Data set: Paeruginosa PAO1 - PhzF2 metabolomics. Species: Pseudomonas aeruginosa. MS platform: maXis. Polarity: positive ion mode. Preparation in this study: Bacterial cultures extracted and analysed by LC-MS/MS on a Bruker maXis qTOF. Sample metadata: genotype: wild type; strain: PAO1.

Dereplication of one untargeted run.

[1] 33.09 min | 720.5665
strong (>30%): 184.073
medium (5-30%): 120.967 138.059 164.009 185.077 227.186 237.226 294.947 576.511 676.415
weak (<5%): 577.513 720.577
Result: Lipid PC 31:0 (C39H78NO8P, [M+H]+); chains and positions are not fixed.
Fragment ions: m/z 576.511 C33H71NO4P+; m/z 184.073 C5H15NO4P+; m/z 120.967 C2H2O4P+

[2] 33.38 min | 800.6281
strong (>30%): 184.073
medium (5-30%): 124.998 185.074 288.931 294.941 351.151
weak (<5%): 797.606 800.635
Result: Ion C45H87NO8P+, likely [M+H]+ of C45H86NO8P; structure open.
Fragment ions: m/z 184.073 C5H15NO4P+

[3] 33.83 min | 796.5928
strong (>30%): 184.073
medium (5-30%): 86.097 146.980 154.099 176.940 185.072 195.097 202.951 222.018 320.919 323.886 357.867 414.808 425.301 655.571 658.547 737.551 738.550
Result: The ion is C45H83NO8P+. Class: Glycerophospholipids.
Fragment ions: m/z 738.550 C42H77NO7P+ loss of C3H6O; m/z 737.551 C43H78O7P+ loss of C2H5NO; m/z 655.571 C43H75O4+; m/z 184.073 C5H15NO4P+; m/z 86.097 C5H12N+

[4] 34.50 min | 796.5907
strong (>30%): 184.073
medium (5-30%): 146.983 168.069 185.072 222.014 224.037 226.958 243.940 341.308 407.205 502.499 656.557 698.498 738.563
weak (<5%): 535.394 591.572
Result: Ion C45H83NO8P+, likely [M+H]+ of C45H82NO8P; structure open. Class: Glycerophospholipids.
Fragment ions: m/z 698.498 C42H69NO5P+ loss of C3H14O3; m/z 591.572 C39H75O3+; m/z 502.499 C34H64NO+; m/z 184.073 C5H15NO4P+; m/z 146.983 C4H4O4P+

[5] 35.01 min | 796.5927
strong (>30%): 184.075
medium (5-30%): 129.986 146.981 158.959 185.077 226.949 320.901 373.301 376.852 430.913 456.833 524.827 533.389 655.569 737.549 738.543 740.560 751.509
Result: The ion is C45H83NO8P+. Class: Glycerophospholipids.
Fragment ions: m/z 740.560 C42H79NO7P+ loss of C3H4O; m/z 738.543 C42H77NO7P+ loss of C3H6O; m/z 737.549 C43H78O7P+ loss of C2H5NO; m/z 655.569 C43H75O4+

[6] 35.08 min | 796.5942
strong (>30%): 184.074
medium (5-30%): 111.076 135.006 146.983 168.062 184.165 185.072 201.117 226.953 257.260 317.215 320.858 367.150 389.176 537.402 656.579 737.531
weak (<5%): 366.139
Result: Ion C45H83NO8P+, likely [M+H]+ of C45H82NO8P; structure open.
Fragment ions: m/z 184.074 C5H15NO4P+; m/z 146.983 C4H4O4P+

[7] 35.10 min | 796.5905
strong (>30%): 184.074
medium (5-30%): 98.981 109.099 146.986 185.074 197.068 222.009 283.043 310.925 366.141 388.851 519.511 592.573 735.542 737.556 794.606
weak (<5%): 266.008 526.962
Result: Ion C45H83NO8P+, likely [M+H]+ of C45H82NO8P; structure open.
Fragment ions: m/z 519.511 C35H67O2+

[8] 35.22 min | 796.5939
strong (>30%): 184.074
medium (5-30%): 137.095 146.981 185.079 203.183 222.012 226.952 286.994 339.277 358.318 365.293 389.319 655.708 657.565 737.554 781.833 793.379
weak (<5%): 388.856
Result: Best ion formula, uncertain: C45H83NO8P+.
Fragment ions: m/z 737.554 C43H78O7P+ loss of C2H5NO; m/z 286.994 C10H8O8P+; m/z 137.095 C9H13O+

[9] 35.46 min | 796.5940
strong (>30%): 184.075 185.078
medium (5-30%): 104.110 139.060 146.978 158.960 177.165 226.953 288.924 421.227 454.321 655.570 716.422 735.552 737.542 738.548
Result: The ion is C45H83NO8P+.
Fragment ions: m/z 738.548 C42H77NO7P+ loss of C3H6O; m/z 737.542 C43H78O7P+ loss of C2H5NO; m/z 655.570 C43H75O4+; m/z 177.165 C13H21+; m/z 139.060 C4H11O5+

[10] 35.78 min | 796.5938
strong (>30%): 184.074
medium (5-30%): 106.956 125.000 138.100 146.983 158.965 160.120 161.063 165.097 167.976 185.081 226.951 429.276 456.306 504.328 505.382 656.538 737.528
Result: Ion C45H83NO8P+, likely [M+H]+ of C45H82NO8P; structure open.
Fragment ions: m/z 656.538 C38H75NO5P+; m/z 505.382 C31H54O3P+; m/z 456.306 C21H47NO7P+; m/z 185.081 C9H13O4+; m/z 184.074 C5H15NO4P+; m/z 146.983 C4H4O4P+; m/z 125.000 C2H6O4P+

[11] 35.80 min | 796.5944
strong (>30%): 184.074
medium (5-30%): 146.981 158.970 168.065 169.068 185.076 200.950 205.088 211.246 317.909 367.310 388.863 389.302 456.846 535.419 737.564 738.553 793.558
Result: Ion C45H83NO8P+, likely [M+H]+ of C45H82NO8P; structure open. Class: Glycerophospholipids.
Fragment ions: m/z 389.302 C25H41O3+; m/z 205.088 C12H13O3+; m/z 168.065 C8H10NO3+; m/z 158.970 CH4O7P+

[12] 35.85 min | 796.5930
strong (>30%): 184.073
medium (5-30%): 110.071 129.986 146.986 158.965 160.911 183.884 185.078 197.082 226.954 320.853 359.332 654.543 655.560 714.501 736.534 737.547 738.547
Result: Ion C45H83NO8P+, likely [M+H]+ of C45H82NO8P; structure open.
Fragment ions: m/z 738.547 C42H77NO7P+ loss of C3H6O; m/z 737.547 C43H78O7P+ loss of C2H5NO; m/z 736.534 C42H75NO7P+ loss of C3H8O; m/z 359.332 C25H43O+; m/z 197.082 C10H13O4+; m/z 184.073 C5H15NO4P+; m/z 146.986 C4H4O4P+

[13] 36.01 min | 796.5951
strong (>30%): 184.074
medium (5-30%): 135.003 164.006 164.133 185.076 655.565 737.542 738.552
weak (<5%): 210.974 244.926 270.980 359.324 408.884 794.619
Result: Best ion formula, uncertain: C45H83NO8P+.
Fragment ions: m/z 737.542 C43H78O7P+ loss of C2H5NO; m/z 655.565 C43H75O4+

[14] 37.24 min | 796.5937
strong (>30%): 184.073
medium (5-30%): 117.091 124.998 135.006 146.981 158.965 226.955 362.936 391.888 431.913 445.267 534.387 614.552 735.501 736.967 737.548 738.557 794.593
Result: Ion C45H83NO8P+, likely [M+H]+ of C45H82NO8P; structure open.
Fragment ions: m/z 737.548 C43H78O7P+ loss of C2H5NO; m/z 614.552 C40H72NO3+; m/z 534.387 C28H57NO6P+; m/z 184.073 C5H15NO4P+; m/z 117.091 C6H13O2+
